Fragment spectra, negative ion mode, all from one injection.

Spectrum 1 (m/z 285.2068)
59.0138  453 "C2H3O2-"
87.0088  487 "C3H3O3-"
114.1158  228
121.0296  368 "C7H5O2-"
285.2078  999 "C16H29O4- (precursor)"
Composition C16H29O4-; not identified further. Estimated probability 0.93. It comes off at 336 s. CE 30.

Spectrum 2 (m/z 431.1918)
57.0346  206 "C3H5O-"
59.0138  999 "C2H3O2-"
87.0086  244 "C3H3O3-"
113.0611  247 "C6H9O2-"
264.1106  197
365.8550  194
Composition C20H31O10-; not identified further. Estimated probability 0.95. It comes off at 336 s. CE 30.

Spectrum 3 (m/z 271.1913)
57.0344  575 "C3H5O-"
59.0138  627 "C2H3O2-"
86.0808  440
87.0089  620 "C3H3O3-"
271.1917  999 "C15H27O4- (precursor)"
Composition C15H27O4-; not identified further. Estimated probability 0.92. It comes off at 336 s. CE 30.

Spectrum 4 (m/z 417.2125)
59.0138  999 "C2H3O2-"
87.0091  96 "C3H3O3-"
97.0660  73 "C6H9O-"
139.8951  64
262.0098  74
343.9736  81
394.8860  67
Composition C20H33O9-; not identified further. Estimated probability 0.97. It comes off at 337 s. CE 30.

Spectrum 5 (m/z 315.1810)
59.0137  999 "C2H3O2-"
70.0014  162
87.0087  221 "C3H3O3-"
87.0445  173 "C4H7O2-"
89.0259  179
91.0218  204
97.0659  173 "C6H9O-"
284.3191  193
Composition C16H27O6-; not identified further. Estimated probability 0.99. It comes off at 337 s. CE 30.

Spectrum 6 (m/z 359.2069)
59.0137  999 "C2H3O2-"
93.9251  138
101.0617  159 "C5H9O2-"
161.0015  148
331.7018  146
Composition C18H31O7-; not identified further. Estimated probability 0.90. It comes off at 337 s. CE 30.

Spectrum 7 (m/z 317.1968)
57.0346  268 "C3H5O-"
59.0137  999 "C2H3O2-"
87.0089  356 "C3H3O3-"
95.0502  144 "C6H7O-"
99.0451  562 "C5H7O2-"
113.0601  201 "C6H9O2-"
115.8566  145
235.9737  170
262.9572  173
317.1992  225 "C16H29O6- (precursor)"
Composition C16H29O6-; not identified further. Estimated probability 0.98. It comes off at 337 s. CE 30.

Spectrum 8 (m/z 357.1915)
59.0137  999 "C2H3O2-"
87.0088  477 "C3H3O3-"
105.9075  313
143.0709  372 "C7H11O3-"
357.1895  424 "C18H29O7- (precursor)"
Composition C18H29O7-; not identified further. Estimated probability 0.93. It comes off at 338 s. CE 30.

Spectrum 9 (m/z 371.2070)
59.0139  999 "C2H3O2-"
87.0087  329 "C3H3O3-"
145.8330  284
163.8507  332
371.2108  357 "C19H31O7- (precursor)"
Composition C19H31O7-; not identified further. Estimated probability 0.96. It comes off at 339 s. CE 30.

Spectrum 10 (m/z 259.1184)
57.0349  194 "C3H5O-"
59.0137  386 "C2H3O2-"
80.0550  146
83.9016  128
87.0086  875 "C3H3O3-"
94.1092  137
215.7918  131
259.1191  999 "C12H19O6- (precursor)"
Composition C12H19O6-; not identified further. Estimated probability 0.99. It comes off at 340 s. CE 30.

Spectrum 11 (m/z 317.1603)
57.0346  277 "C3H5O-"
59.0138  999 "C2H3O2-"
85.0030  112
87.0089  383 "C3H3O3-"
99.0452  554 "C5H7O2-"
113.0602  192 "C6H9O2-"
263.2849  126
317.1595  247 "C15H25O7- (precursor)"
Composition C15H25O7-; not identified further. Estimated probability 0.92. It comes off at 340 s. CE 30.

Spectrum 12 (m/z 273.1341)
57.0346  252 "C3H5O-"
59.0138  895 "C2H3O2-"
87.0086  425 "C3H3O3-"
113.0606  253 "C6H9O2-"
117.0514  203
140.1279  208
213.0779  566
255.1243  258 "C13H19O5- loss of H2O"
273.1340  999 "C13H21O6- (precursor)"
Composition C13H21O6-; not identified further. Estimated probability 0.99. It comes off at 340 s. CE 30.

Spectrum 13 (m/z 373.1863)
59.0137  999 "C2H3O2-"
66.0686  189
87.0089  371 "C3H3O3-"
155.0712  184 "C8H11O3-"
277.9030  178
Composition C18H29O8-; not identified further. Estimated probability 0.91. It comes off at 340 s. CE 30.

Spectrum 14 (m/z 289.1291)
59.0138  999 "C2H3O2-"
59.0342  104
87.0086  139 "C3H3O3-"
113.0612  132 "C6H9O2-"
289.1279  183 "C13H21O7- (precursor)"
Composition C13H21O7-; not identified further. Estimated probability 0.98. It comes off at 340 s. CE 30.

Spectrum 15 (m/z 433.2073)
59.0138  999 "C2H3O2-"
87.0089  216 "C3H3O3-"
143.0716  282 "C7H11O3-"
216.1035  189
415.9044  213
Composition C20H33O10-; not identified further. Estimated probability 0.96. It comes off at 340 s. CE 30.

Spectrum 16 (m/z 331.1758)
59.0138  999 "C2H3O2-"
87.0089  99 "C3H3O3-"
271.1179  102 "C13H19O6- loss of C3H8O"
331.1794  149 "C16H27O7- (precursor)"
Composition C16H27O7-; not identified further. Estimated probability 0.98. It comes off at 340 s. CE 30.

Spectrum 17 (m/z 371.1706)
59.0139  999 "C2H3O2-"
59.9380  240
87.0086  380 "C3H3O3-"
255.0842  252
Composition C18H27O8-; not identified further. Estimated probability 0.91. It comes off at 340 s. CE 30.

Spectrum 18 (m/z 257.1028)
57.0346  346 "C3H5O-"
87.0087  947 "C3H3O3-"
118.0139  402
137.0601  382 "C8H9O2-"
153.0922  551 "C9H13O2-"
155.0720  727 "C8H11O3-"
195.0493  343
195.1039  515
213.1117  431
257.1046  999 "C12H17O6- (precursor)"
Composition C12H17O6-; not identified further. Estimated probability 0.99. It comes off at 341 s. CE 30.

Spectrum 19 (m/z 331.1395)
59.0138  999 "C2H3O2-"
87.0087  119 "C3H3O3-"
271.1216  135
Composition C15H23O8-; not identified further. Estimated probability 0.99. It comes off at 341 s. CE 30.

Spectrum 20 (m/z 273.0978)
59.0138  999 "C2H3O2-"
87.0089  551 "C3H3O3-"
132.9152  215
169.0159  216
169.0867  285 "C9H13O3-"
172.9589  207
213.0773  938 "C10H13O5- loss of C2H4O2"
231.0882  293 "C10H15O6- loss of C2H2O"
235.0627  248
273.0980  487 "C12H17O7- (precursor)"
Composition C12H17O7-; not identified further. Estimated probability 0.99. It comes off at 341 s. CE 30.

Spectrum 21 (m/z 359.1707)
59.0137  999 "C2H3O2-"
79.0970  157
87.0089  217 "C3H3O3-"
97.0664  151 "C6H9O-"
133.1708  142
141.0996  151
299.1512  190
327.8129  156
Composition C17H27O8-; not identified further. Estimated probability 0.97. It comes off at 341 s. CE 30.

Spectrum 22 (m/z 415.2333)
59.0139  999 "C2H3O2-"
59.0172  192
87.0085  258 "C3H3O3-"
113.0616  198 "C6H9O2-"
358.1800  162
415.2316  254 "C21H35O8- (precursor)"
Composition C21H35O8-; not identified further. Estimated probability 0.92. It comes off at 342 s. CE 30.

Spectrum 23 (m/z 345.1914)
55.0582  190
55.8992  196
57.0345  239 "C3H5O-"
59.0137  999 "C2H3O2-"
87.0088  446 "C3H3O3-"
91.0871  218
99.0452  190 "C5H7O2-"
218.9885  187
305.2682  218
Composition C17H29O7-; not identified further. Estimated probability 0.98. It comes off at 342 s. CE 30.

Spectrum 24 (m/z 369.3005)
59.0141  159 "C2H3O2-"
83.0503  469 "C5H7O-"
99.0085  999 "C4H3O3-"
167.1845  158
369.3001  491 "C22H41O4- (precursor)"
C22H41O4-; most likely C22H42O4 as [M-H]-. No structure assigned. Estimated probability 0.97. It comes off at 343 s. CE 30.
Ranked candidates for C22H42O4 [M-H]-: 0.12 4-octadecoxy-4-oxobutanoic acid, CCCCCCCCCCCCCCCCCCOC(=O)CCC(=O)O; 0.04 4-(16-methylheptadecoxy)-4-oxobutanoic acid, CC(C)CCCCCCCCCCCCCCCOC(=O)CCC(=O)O; 0.03 Di(2-ethylhexyl) adipate, CCCCC(CC)COC(=O)CCCCC(=O)OCC(CC)CCCC; 0.81 something else

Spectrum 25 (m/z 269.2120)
54.0158  118
61.0300  111 "C2H5O2-"
72.9930  193 "C2HO3-"
74.9612  106
269.2124  999 "C16H29O3- (precursor)"
Composition C16H29O3-; not identified further. Estimated probability 0.93. It comes off at 343 s. CE 30.

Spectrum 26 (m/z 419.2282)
50.0505  289
59.0138  999 "C2H3O2-"
97.0662  421 "C6H9O-"
113.0606  585 "C6H9O2-"
Composition C20H35O9-; not identified further. Estimated probability 0.94. It comes off at 343 s. CE 30.

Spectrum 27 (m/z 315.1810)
59.0137  999 "C2H3O2-"
63.0847  135
87.0089  380 "C3H3O3-"
87.0310  140
101.8985  140
255.1957  144
315.1830  182 "C16H27O6- (precursor)"
Composition C16H27O6-; not identified further. Estimated probability 0.99. It comes off at 343 s. CE 30.

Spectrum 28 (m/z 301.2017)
59.0140  999 "C2H3O2-"
87.0087  185 "C3H3O3-"
97.8630  182
188.2348  177
Composition C16H29O5-; not identified further. Estimated probability 0.95. It comes off at 344 s. CE 30.

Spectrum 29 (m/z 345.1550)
56.9228  172
59.0138  999 "C2H3O2-"
87.0088  257 "C3H3O3-"
113.0605  238 "C6H9O2-"
345.1572  367 "C16H25O8- (precursor)"
Composition C16H25O8-; not identified further. Estimated probability 0.90. It comes off at 344 s. CE 30.

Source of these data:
Source: Caenorhabditis elegans
MS platform: Thermo Orbitrap ID-X Tribrid
Material: whole worms (day 1 adults)
Medium: NGM plates with OP50, 51 mM NaCl
Genotype: wild type
Time: day 1 adult
Method: negative mode lipidomics, C18
Run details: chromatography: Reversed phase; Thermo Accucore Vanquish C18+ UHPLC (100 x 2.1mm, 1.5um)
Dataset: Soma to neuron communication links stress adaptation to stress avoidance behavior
